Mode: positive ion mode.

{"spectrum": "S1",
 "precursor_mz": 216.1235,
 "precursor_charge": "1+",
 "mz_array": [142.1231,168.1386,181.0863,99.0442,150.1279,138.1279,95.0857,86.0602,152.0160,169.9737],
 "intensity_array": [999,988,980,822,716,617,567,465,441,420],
 "annotation": ["","","C10H13O3+ (loss of H2O + NH3)","C5H7O2+ (loss of C5H11NO2)","","","C7H11+ (loss of C3H7NO4)","","",""]}
ID: The ion is C10H18NO4+. (p = 0.94). RT 118 s.

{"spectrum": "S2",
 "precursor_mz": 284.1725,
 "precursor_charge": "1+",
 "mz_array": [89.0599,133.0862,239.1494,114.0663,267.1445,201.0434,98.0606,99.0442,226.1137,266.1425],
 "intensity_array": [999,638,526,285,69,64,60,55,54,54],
 "annotation": ["C4H9O2+ (loss of C7H17NO5)","C6H13O3+ (loss of C5H13NO4)","C10H23O6+ (loss of CH3NO)","","C11H23O7+ (loss of NH3)","","","C5H7O2+ (loss of C6H19NO5)","",""]}
ID: C11H26NO7+; most likely C11H22O7 as [M+NH4]+. No structure assigned. (p = 0.96). RT 124 s.
Candidates for C11H22O7 [M+NH4]+, with the chance of each: O=COCCOCCOCCOCCOCCO (in silico), p=21%; other, p=79%

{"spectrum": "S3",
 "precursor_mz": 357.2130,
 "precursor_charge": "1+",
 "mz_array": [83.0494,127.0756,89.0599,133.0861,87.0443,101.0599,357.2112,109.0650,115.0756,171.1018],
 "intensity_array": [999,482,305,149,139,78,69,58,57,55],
 "annotation": ["C5H7O+","C7H11O2+","C4H9O2+","C6H13O3+","C4H7O2+","C5H9O2+","C15H33O9+ precursor","C7H9O+","C6H11O2+","C9H15O3+ (loss of C6H18O6)"]}
ID: C15H33O9+; most likely C15H32O9 as [M+H]+. No structure assigned. (p = 0.99). RT 126 s.

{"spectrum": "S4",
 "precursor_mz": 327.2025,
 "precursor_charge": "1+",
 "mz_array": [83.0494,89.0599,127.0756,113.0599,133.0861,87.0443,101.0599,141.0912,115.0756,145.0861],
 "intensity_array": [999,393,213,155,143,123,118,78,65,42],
 "annotation": ["C5H7O+","C4H9O2+","C7H11O2+","C6H9O2+","C6H13O3+ (loss of C8H18O5)","C4H7O2+","C5H9O2+","C8H13O2+ (loss of C6H18O6)","C6H11O2+","C7H13O3+ (loss of C7H18O5)"]}
ID: The ion is C14H31O8+. (p = 1.00). RT 130 s.

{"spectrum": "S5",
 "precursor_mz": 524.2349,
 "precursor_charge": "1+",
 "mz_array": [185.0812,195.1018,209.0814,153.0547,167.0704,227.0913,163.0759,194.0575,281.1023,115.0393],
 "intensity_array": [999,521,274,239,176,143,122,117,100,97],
 "annotation": ["C9H13O4+","C11H15O3+","C11H13O4+","C8H9O3+","C9H11O3+","C11H15O5+","","C10H10O4+•","C14H17O6+","C5H7O3+"]}
ID: Level 3: related to the [M+NH4]+ ion of Kelampayoside A, COc1cc(OC2OC(COC3OCC(O)(CO)C3O)C(O)C(O)C2O)cc(OC)c1OC, with +C2H4 (+28.0313 Da). 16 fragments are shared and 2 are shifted. Ion C22H38NO13+, neutral C22H34O13. Treat the relationship as a lead only. RT 131 s.

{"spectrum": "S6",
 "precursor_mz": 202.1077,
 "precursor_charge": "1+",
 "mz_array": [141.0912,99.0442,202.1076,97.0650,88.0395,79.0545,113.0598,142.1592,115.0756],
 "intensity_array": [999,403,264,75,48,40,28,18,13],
 "annotation": ["C8H13O2+ (loss of CH3NO2)","C5H7O2+ (loss of C4H9NO2)","C9H16NO4+ precursor","C6H9O+ (loss of C3H7NO3)","C3H6NO2+ (loss of C6H10O2)","C6H7+ (loss of C3H9NO4)","","",""]}
ID: Tentative composition C9H16NO4+. (p = 0.83). RT 132 s.

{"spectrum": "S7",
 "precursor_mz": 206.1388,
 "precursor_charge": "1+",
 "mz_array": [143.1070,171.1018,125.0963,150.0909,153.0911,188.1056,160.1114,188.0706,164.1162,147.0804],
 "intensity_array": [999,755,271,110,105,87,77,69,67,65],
 "annotation": ["C8H15O2+ (loss of CH5NO2)","C9H15O3+ (loss of H2O + NH3)","C8H13O+ (loss of CH7NO3)","","C9H13O2+ (loss of 2 H2O + NH3)","","","","",""]}
ID: C9H20NO4+; most likely C9H16O4 as [M+NH4]+. No structure assigned. (p = 0.92). RT 132 s.
Candidates for C9H16O4 [M+NH4]+, with the chance of each: 2-hydroxy-7-methyl-6-oxooctanoic acid, CC(C)C(=O)CCCC(O)C(=O)O, p=5%; 2-propan-2-ylhexanedioic acid, CC(C)C(CCCC(=O)O)C(=O)O, p=5%; Azelaic acid, O=C(O)CCCCCCCC(=O)O, p=4%; 2-hydroxy-3-methyl-3-(oxolan-2-yl)butanoic acid, CC(C)(C1CCCO1)C(O)C(=O)O, p=3%; 2-hydroxy-5-methyl-2-(2-oxoethyl)hexanoic acid, CC(C)CCC(O)(CC=O)C(=O)O, p=3%; other, p=80%

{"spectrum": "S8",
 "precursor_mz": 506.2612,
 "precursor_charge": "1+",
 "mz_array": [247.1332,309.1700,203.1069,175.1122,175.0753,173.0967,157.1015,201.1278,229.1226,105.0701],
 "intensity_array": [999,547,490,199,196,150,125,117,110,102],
 "annotation": ["C15H19O3+","C17H25O5+ (loss of C6H15NO6)","C13H15O2+","C12H15O+","C11H11O2+","C12H13O+","C12H13+","C14H17O+","C15H17O2+","C8H9+"]}
ID: C23H40NO11+; most likely C23H36O11 as [M+NH4]+. No structure assigned. (p = 0.92). RT 134 s.

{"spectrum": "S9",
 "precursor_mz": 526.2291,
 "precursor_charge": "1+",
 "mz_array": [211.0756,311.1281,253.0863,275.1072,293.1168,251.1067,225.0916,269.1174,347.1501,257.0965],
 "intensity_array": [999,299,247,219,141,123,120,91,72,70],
 "annotation": ["C14H11O2+","","C16H13O3+","C19H15O2+","","C17H15O2+","C15H13O2+","C17H17O3+","C19H23O6+ (loss of C6H13NO5)","C19H13O+"]}
ID: C25H36NO11+; most likely C25H32O11 as [M+NH4]+. No structure assigned. Class: Diarylheptanoids. (p = 0.97). RT 135 s.

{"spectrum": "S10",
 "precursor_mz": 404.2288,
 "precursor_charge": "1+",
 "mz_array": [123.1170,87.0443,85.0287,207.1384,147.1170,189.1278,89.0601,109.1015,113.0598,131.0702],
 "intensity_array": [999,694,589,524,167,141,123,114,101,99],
 "annotation": ["C9H15+","C4H7O2+","C4H5O2+","C13H19O2+ (loss of C6H15NO6)","C11H15+","C13H17O+","C4H9O2+","C8H13+","C6H9O2+","C6H11O3+"]}
ID: C19H34NO8+; most likely C19H30O8 as [M+NH4]+. No structure assigned. (p = 0.96). RT 136 s.
Candidates for C19H30O8 [M+NH4]+, with the chance of each: CC(=O)C=C(O)C1=C(C)CC(OC2OC(CO)C(O)C(O)C2O)CC1(C)C, p=23%; CC(=O)C=CC12OC1(C)CC(OC1OC(CO)C(O)C(O)C1O)CC2(C)C, p=8%; Sonchuionoside C, CC(=O)C=CC1=C(C)C(O)C(OC2OC(CO)C(O)C(O)C2O)CC1(C)C, p=6%; Citroside A, CC(=O)C=C=C1C(C)(C)CC(O)CC1(C)OC1OC(CO)C(O)C(O)C1O, p=4%; other, p=59%

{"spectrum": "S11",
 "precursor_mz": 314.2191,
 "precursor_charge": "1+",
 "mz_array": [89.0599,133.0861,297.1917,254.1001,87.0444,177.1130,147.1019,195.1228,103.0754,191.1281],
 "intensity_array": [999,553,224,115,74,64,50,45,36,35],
 "annotation": ["C4H9O2+","C6H13O3+ (loss of C7H19NO4)","C13H29O7+ (loss of NH3)","","C4H7O2+","","C7H15O3+ (loss of C6H17NO4)","C8H19O5+ (loss of C5H13NO2)","",""]}
ID: C13H32NO7+; most likely C13H28O7 as [M+NH4]+. No structure assigned. (p = 0.98). RT 138 s.
Candidates for C13H28O7 [M+NH4]+, with the chance of each: OCCCOCCOCCOCCOCCOCCO, p=30%; hexaethylene glycol monomethyl ether, COCCOCCOCCOCCOCCOCCO, p=30%; CC(O)COCCOCCOCCOCCOCCO, p=6%; other, p=34%

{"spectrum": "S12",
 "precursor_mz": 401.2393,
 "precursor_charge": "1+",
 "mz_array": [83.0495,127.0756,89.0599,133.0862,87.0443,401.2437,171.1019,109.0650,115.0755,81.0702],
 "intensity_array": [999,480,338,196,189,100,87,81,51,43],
 "annotation": ["C5H7O+","C7H11O2+","C4H9O2+","C6H13O3+","C4H7O2+","","C9H15O3+","C7H9O+","C6H11O2+","C6H9+"]}
ID: C17H37O10+; most likely C17H36O10 as [M+H]+. No structure assigned. (p = 0.96). RT 141 s.

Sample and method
Study organism: Homo sapiens
Mass spectrometer: Q Exactive
Study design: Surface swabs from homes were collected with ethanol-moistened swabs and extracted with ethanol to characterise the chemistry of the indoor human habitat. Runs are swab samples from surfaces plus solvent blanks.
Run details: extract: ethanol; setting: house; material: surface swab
Data set: Homechem LCMS data
Accession: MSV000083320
